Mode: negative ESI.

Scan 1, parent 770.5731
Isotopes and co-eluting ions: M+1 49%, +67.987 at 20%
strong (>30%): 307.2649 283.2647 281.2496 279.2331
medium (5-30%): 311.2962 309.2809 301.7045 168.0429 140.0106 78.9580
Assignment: Ion C43H81NO8P-, likely [M-H]- of C43H82NO8P; structure open. Class: Glycerophospholipids. Confidence 0.96. tR 702 s.
Fragment ions: 168.0429 C4H11NO4P- | 281.2496 C18H33O2- | 283.2647 C18H35O2- | 307.2649 C20H35O2- | 309.2809 C20H37O2- | 311.2962 C20H39O2-

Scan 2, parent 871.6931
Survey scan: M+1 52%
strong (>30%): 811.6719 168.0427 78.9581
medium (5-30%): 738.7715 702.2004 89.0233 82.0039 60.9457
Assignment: sphingomyelin; SM 43:2;O2; C48H95N2O6P; [M+HCOO]-. tR 745 s.
Fragment ions: 168.0427 C8H8O4-• | 811.6719 C47H92N2O6P- (C2H4O2 lost)

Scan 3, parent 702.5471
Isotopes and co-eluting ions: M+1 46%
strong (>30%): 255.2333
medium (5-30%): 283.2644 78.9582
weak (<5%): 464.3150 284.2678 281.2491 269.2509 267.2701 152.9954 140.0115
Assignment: Ion C39H77NO7P-, likely [M-H]- of C39H78NO7P; structure open. Class: Glycerophospholipids. Confidence 0.98. tR 716 s.
Fragment ions: 255.2333 C16H31O2-

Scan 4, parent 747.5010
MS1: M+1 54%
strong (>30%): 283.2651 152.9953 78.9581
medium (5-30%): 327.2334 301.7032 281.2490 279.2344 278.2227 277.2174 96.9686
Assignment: phosphatidic acid; PA 40:6; C43H73O8P; [M-H]-. tR 803 s.
Fragment ions: 279.2344 C18H31O2- | 281.2490 C18H33O2- | 283.2651 C18H35O2- | 327.2334 C22H31O2-

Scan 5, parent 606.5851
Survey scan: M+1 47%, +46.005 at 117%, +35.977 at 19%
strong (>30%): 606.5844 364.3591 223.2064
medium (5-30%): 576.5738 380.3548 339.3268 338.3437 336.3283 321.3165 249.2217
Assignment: Ion C39H76NO3-, likely [M-H]- of C39H77NO3; structure open. Class: Sphingolipids. Confidence 0.98. tR 743 s.
Fragment ions: 336.3283 C22H42NO- | 338.3437 C22H44NO- | 364.3591 C24H46NO- | 380.3548 C24H46NO2- | 576.5738 C38H74NO2- (CH2O lost) | 606.5844 C39H76NO3- (precursor)

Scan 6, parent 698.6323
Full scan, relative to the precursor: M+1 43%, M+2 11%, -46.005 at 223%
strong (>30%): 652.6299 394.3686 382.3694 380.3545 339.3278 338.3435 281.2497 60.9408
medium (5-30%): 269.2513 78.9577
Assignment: Composition C42H84NO6-; not identified further. Class: Sphingolipids. Confidence 0.96. tR 756 s.
Fragment ions: 281.2497 C18H33O2- | 338.3435 C22H44NO- | 339.3278 C22H43O2- | 380.3545 C24H46NO2- | 382.3694 C24H48NO2- | 652.6299 C41H82NO4- (CH2O2 lost)

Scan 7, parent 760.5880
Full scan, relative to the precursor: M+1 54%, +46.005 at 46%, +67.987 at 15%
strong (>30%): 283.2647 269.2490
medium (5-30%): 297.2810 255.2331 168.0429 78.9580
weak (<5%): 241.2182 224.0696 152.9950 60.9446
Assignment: Ion C42H83NO8P-, likely [M-H]- of C42H84NO8P; structure open. Class: Glycerophospholipids. Confidence 0.91. tR 696 s.
Fragment ions: 168.0429 C4H11NO4P- | 224.0696 C7H15NO5P- | 241.2182 C15H29O2- | 255.2331 C16H31O2- | 269.2490 C17H33O2- | 283.2647 C18H35O2- | 297.2810 C19H37O2-

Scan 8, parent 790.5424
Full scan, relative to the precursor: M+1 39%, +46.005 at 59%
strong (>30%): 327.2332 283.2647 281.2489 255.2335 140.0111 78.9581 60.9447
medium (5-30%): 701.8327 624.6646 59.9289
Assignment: PE 18:0_22:6, C45H78NO8P, [M-H]-; phosphatidylethanolamine by its class-specific fragments. tR 890 s.
Fragment ions: 255.2335 C16H31O2- | 281.2489 C18H33O2- | 283.2647 C18H35O2- | 327.2332 C15H36O5P-

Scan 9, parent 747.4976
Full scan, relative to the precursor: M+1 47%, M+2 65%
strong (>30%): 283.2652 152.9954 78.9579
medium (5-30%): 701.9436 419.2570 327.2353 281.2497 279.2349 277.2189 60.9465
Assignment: Head-group and chain ions give phosphatidic acid: PA 18:0_22:6, C43H73O8P, [M-H]-. tR 846 s.
Fragment ions: 277.2189 C18H29O2- | 279.2349 C18H31O2- | 281.2497 C18H33O2- | 283.2652 C18H35O2- | 327.2353 C22H31O2-

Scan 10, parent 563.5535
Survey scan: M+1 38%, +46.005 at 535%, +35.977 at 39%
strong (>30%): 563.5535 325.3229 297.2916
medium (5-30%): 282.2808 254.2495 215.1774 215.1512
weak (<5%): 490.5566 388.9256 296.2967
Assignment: Ion C36H71N2O2-, likely [M-H]- of C36H72N2O2; structure open. Confidence 0.96. tR 704 s.
Fragment ions: 215.1774 C11H23N2O2- | 254.2495 C16H32NO- | 282.2808 C18H36NO- | 297.2916 C18H37N2O- | 325.3229 C20H41N2O- | 563.5535 C36H71N2O2- (precursor)
Ranked candidates for C36H72N2O2 [M-H]-: N-[2-(hexadecanoylamino)ethyl]octadecanamide, CCCCCCCCCCCCCCCCCC(=O)NCCNC(=O)CCCCCCCCCCCCCCC, p=0.46 | something else, p=0.54

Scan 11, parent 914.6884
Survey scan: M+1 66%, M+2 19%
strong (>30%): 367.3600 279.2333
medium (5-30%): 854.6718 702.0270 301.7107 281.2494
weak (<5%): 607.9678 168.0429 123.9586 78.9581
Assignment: PC 18:2_24:0, C50H96NO8P, [M+HCOO]-; phosphatidylcholine by its class-specific fragments. tR 762 s.
Fragment ions: 279.2333 C18H31O2- | 281.2494 C18H33O2- | 367.3600 C24H47O2-

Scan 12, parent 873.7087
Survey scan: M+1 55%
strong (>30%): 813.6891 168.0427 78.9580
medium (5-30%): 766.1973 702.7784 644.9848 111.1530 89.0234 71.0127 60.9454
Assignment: [M+HCOO]- of SM 43:1;O2, C48H97N2O6P (rule-based lipid annotation). tR 782 s.
Fragment ions: 168.0427 C8H8O4-• | 813.6891 C47H94N2O6P- (C2H4O2 lost)

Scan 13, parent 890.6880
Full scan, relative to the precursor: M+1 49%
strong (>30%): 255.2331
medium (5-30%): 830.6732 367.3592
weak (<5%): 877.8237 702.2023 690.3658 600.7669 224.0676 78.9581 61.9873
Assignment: Head-group and chain ions give phosphatidylcholine: PC 16:0_24:0, C48H96NO8P, [M+HCOO]-. tR 786 s.
Fragment ions: 255.2331 C16H31O2- | 367.3592 C24H47O2-

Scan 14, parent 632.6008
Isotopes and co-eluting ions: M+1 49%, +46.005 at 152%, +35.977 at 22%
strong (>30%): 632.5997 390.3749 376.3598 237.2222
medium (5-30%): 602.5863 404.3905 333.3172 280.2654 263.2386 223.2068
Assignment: [M-H]- of Cer 41:2;O2, C41H79NO3. Confidence 0.95. tR 745 s.
Fragment ions: 223.2068 C15H27O- | 263.2386 C18H31O- | 280.2654 C18H34NO- | 333.3172 C23H41O- | 376.3598 C25H46NO- | 390.3749 C26H48NO- | 404.3905 C27H50NO- | 632.5997 C41H78NO3- (precursor)

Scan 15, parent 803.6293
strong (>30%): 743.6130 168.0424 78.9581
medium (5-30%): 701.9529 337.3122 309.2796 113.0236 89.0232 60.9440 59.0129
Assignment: sphingomyelin; SM 38:1;O2; C43H87N2O6P; [M+HCOO]-. tR 693 s.
Fragment ions: 337.3122 C22H41O2- | 743.6130 C42H84N2O6P- (C2H4O2 lost)

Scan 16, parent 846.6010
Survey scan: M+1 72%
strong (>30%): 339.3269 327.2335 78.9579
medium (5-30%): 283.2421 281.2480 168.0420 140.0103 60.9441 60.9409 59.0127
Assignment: Level 3: PE 22:0_22:6 | C49H86NO8P | [M-H]-. tR 722 s.
Fragment ions: 327.2335 C22H31O2-

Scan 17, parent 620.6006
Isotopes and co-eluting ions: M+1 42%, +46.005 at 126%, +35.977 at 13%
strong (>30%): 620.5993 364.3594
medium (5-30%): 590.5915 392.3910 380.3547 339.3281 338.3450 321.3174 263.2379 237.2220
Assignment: Level 3: C40H79NO3 | [M-H]- | Cer 40:1;O2 or isomer. (ceramide). tR 763 s.
Fragment ions: 321.3174 C22H41O- | 339.3281 C22H43O2- | 364.3594 C24H46NO- | 380.3547 C24H46NO2- | 392.3910 C26H50NO- | 620.5993 C40H78NO3- (precursor)

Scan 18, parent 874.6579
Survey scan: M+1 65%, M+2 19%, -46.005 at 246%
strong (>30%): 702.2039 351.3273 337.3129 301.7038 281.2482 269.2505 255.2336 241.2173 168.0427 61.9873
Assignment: [M+HCOO]- of PC 39:1, C47H92NO8P (rule-based lipid annotation). tR 738 s.
Fragment ions: 168.0427 C8H8O4-• | 255.2336 C16H31O2- | 269.2505 C17H33O2- | 337.3129 C22H41O2- | 351.3273 C23H43O2-

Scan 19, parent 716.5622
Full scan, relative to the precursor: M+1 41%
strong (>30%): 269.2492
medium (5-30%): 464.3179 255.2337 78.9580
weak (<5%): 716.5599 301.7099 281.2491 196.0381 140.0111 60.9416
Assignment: Ion C40H79NO7P-, likely [M-H]- of C40H80NO7P; structure open. Class: Glycerophospholipids. Confidence 0.97. tR 729 s.
Fragment ions: 255.2337 C16H31O2- | 269.2492 C17H33O2- | 464.3179 C23H47NO6P- | 716.5599 C40H79NO7P- (precursor)

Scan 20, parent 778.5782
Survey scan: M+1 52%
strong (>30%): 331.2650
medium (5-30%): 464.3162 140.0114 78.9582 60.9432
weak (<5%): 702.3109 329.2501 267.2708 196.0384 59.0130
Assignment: [M-H]- of PE O-40:5, C45H82NO7P. Confidence 0.95. tR 702 s.
Fragment ions: 196.0384 C5H11NO5P- | 329.2501 C22H33O2- | 331.2650 C22H35O2- | 464.3162 C23H47NO6P-

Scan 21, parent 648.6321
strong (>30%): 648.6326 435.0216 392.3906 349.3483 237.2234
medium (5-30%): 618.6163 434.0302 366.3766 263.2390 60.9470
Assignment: Ion C42H82NO3-, likely [M-H]- of C42H83NO3; structure open. Class: Sphingolipids. Confidence 0.95. tR 803 s.
Fragment ions: 237.2234 C16H29O- | 263.2390 C18H31O- | 349.3483 C24H45O- | 366.3766 C24H48NO- | 392.3906 C26H50NO- | 648.6326 C42H82NO3- (precursor)

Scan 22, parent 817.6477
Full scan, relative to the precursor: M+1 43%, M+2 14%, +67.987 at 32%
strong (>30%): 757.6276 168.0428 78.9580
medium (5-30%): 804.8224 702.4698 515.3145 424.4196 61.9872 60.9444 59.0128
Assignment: Fragments are those of a sphingomyelin. Mass fits SM 39:1;O2, C44H89N2O6P, as [M+HCOO]-. tR 701 s.
Fragment ions: 168.0428 C8H8O4-• | 757.6276 C43H86N2O6P- (C2H4O2 lost)

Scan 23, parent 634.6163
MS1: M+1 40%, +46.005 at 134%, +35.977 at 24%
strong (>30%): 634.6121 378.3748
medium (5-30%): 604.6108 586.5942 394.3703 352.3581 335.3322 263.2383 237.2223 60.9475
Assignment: Ion C41H80NO3-, likely [M-H]- of C41H81NO3; structure open. Class: Sphingolipids. Confidence 0.96. tR 786 s.
Fragment ions: 263.2383 C18H31O- | 378.3748 C25H48NO- | 394.3703 C25H48NO2- | 586.5942 C40H76NO- (CH4O2 lost) | 634.6121 C41H80NO3- (precursor)

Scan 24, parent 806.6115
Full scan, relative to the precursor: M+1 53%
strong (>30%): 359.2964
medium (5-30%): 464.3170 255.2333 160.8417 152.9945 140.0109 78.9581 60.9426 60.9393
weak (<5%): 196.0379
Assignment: Ion C47H85NO7P-, likely [M-H]- of C47H86NO7P; structure open. Class: Glycerophospholipids. Confidence 0.93. tR 734 s.
Fragment ions: 196.0379 C5H11NO5P- | 255.2333 C16H31O2- | 359.2964 C24H39O2- | 464.3170 C23H47NO6P-

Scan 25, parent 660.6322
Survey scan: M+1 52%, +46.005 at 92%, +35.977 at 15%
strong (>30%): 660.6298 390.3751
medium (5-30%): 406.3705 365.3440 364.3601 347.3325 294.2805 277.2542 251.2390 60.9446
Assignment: Composition C43H82NO3-; not identified further. Class: Sphingolipids. Confidence 0.99. tR 773 s.
Fragment ions: 251.2390 C17H31O- | 277.2542 C19H33O- | 294.2805 C19H36NO- | 347.3325 C24H43O- | 364.3601 C24H46NO- | 365.3440 C24H45O2- | 390.3751 C26H48NO- | 406.3705 C26H48NO2- | 660.6298 C43H82NO3- (precursor)

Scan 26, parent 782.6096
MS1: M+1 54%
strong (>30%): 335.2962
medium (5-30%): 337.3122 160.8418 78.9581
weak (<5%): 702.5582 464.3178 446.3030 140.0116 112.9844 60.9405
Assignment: Ion C45H85NO7P-, likely [M-H]- of C45H86NO7P; structure open. Class: Glycerophospholipids. Confidence 0.98. tR 752 s.
Fragment ions: 335.2962 C22H39O2- | 337.3122 C22H41O2- | 464.3178 C23H47NO6P-

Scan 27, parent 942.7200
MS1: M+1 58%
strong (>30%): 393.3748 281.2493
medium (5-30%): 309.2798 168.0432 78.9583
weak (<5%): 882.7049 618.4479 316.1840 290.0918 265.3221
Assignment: Fragments are those of a phosphatidylcholine. Mass fits PC 18:1_26:1, C52H100NO8P, as [M+HCOO]-. Chain lengths come from the fragments; sn-positions and double-bond positions are open. tR 782 s.
Fragment ions: 168.0432 C4H11NO4P- | 281.2493 C18H33O2- | 393.3748 C26H49O2-

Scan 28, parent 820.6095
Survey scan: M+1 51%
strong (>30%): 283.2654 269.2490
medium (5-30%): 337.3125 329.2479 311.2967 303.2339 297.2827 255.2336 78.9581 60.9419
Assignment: Lipid: PC 17:0_18:0 (C43H86NO8P, [M+HCOO]-). tR 695 s.
Fragment ions: 255.2336 C16H31O2- | 269.2490 C17H33O2- | 283.2654 C18H35O2- | 303.2339 C20H31O2- | 311.2967 C20H39O2- | 337.3125 C22H41O2-

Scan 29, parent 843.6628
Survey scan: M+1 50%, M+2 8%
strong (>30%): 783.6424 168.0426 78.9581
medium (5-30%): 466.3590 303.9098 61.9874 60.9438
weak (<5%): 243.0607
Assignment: sphingomyelin; SM 41:2;O2; C46H91N2O6P; [M+HCOO]-. Only the total of carbons and double bonds is known. tR 697 s.
Fragment ions: 168.0426 C8H8O4-• | 783.6424 C45H88N2O6P- (C2H4O2 lost)

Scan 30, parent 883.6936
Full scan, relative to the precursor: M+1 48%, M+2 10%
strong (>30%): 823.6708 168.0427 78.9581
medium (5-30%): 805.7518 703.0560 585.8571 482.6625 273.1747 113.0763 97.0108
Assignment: sphingomyelin; SM 44:3;O2; C49H95N2O6P; [M+HCOO]-. tR 726 s.
Fragment ions: 168.0427 C8H8O4-• | 823.6708 C48H92N2O6P- (C2H4O2 lost)

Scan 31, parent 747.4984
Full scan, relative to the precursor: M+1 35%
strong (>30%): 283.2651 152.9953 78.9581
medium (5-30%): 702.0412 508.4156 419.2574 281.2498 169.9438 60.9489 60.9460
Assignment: [M-H]- of PA 40:6, C43H73O8P (rule-based lipid annotation). tR 911 s.
Fragment ions: 281.2498 C18H33O2- | 283.2651 C18H35O2- | 419.2574 C21H40O6P-

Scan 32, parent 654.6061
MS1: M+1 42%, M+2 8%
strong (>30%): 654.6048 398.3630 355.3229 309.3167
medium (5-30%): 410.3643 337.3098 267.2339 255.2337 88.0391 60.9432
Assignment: Ion C40H80NO5-, likely [M-H]- of C40H81NO5; structure open. Class: Sphingolipids. Confidence 0.97. tR 734 s.
Fragment ions: 255.2337 C16H31O2- | 267.2339 C17H31O2- | 309.3167 C21H41O- | 355.3229 C22H43O3- | 410.3643 C25H48NO3- | 654.6048 C40H80NO5- (precursor)

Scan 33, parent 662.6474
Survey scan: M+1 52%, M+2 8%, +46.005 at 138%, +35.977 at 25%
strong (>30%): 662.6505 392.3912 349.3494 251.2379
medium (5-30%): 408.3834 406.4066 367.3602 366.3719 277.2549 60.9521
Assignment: Composition C43H84NO3-; not identified further. Class: Sphingolipids. Confidence 0.95. tR 806 s.
Fragment ions: 277.2549 C19H33O- | 349.3494 C24H45O- | 367.3602 C24H47O2- | 392.3912 C26H50NO- | 406.4066 C27H52NO- | 662.6505 C43H84NO3- (precursor)

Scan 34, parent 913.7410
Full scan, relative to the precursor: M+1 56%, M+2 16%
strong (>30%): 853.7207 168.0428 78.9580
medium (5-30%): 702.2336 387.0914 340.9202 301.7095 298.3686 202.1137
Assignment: Fragments are those of a sphingomyelin. Mass fits SM 46:2;O2, C51H101N2O6P, as [M+HCOO]-. tR 789 s.
Fragment ions: 168.0428 C8H8O4-• | 853.7207 C50H98N2O6P- (C2H4O2 lost)

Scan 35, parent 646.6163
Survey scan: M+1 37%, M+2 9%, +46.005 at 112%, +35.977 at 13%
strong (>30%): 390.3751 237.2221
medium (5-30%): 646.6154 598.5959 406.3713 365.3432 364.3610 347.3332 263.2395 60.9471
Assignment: Composition C42H80NO3-; not identified further. Class: Sphingolipids. Confidence 1.00. tR 760 s.
Fragment ions: 263.2395 C18H31O- | 347.3332 C24H43O- | 364.3610 C24H46NO- | 365.3432 C24H45O2- | 390.3751 C26H48NO- | 406.3713 C26H48NO2- | 598.5959 C41H76NO- (CH4O2 lost) | 646.6154 C42H80NO3- (precursor)

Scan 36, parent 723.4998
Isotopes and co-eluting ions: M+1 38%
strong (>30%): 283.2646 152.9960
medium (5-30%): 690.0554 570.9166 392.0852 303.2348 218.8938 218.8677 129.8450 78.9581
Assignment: Fragments are those of a phosphatidic acid. Mass fits PA 18:0_20:4, C41H73O8P, as [M-H]-. tR 1058 s.
Fragment ions: 152.9960 C3H6O5P- | 283.2646 C18H35O2- | 303.2348 C20H31O2-

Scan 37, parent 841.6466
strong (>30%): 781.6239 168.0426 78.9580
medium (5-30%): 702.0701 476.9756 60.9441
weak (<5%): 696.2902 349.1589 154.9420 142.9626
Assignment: Formula only (level 4): ion C47H90N2O8P-; adduct uncertain. tR 702 s.
Fragment ions: 168.0426 C8H8O4-• | 781.6239 C45H86N2O6P- (C2H4O2 lost)

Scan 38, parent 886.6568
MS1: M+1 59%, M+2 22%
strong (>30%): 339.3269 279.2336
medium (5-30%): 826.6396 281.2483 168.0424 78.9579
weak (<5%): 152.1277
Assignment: Lipid: PC 18:2_22:0 (C48H92NO8P, [M+HCOO]-). tR 729 s.
Fragment ions: 279.2336 C18H31O2- | 826.6396 C47H89NO8P- (C2H4O2 lost)

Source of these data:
Sample origin: Danio rerio
Mass spectrometer: Thermo Q Exactive HF-X Orbitrap
Study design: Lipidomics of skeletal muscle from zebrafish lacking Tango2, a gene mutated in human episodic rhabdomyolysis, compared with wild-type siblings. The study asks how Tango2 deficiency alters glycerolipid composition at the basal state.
Sample metadata: material: muscle; time: 4 weeks; method: reversed phase C18, positive/negative switching, lipidomics; genotype: tango2 mutant; chromatography: Reversed phase; ACQUITY UPLC BEH C18 (100 x 2.1mm,1.7um)
Dataset: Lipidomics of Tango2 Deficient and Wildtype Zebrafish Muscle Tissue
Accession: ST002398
